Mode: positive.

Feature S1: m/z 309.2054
137.059/100 C8H9O2+, 109.065/84 C7H9O+, 95.085/49 C7H11+, 135.117/44 C10H15+, 291.195/40 C18H27O3+, 71.049/39 C4H7O+, 273.184/38 C18H25O2+, 264.065/32, 93.070/31 C7H9+, 81.070/31 C6H9+
ID: Best ion formula, uncertain: C18H29O4+. (p = 0.81). Eluted at 251 s.

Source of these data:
Organism or sample type: Alternaria
Mass spectrometer: Q Exactive
Study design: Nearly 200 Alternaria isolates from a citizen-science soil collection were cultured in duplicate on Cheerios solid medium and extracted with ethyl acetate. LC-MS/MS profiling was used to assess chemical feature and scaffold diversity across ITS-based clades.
Material: fungal culture extract
Time: 3 weeks
Extract: ethyl acetate
Method: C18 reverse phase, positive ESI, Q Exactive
Study: Chemical and Genetic Fungal Diversity
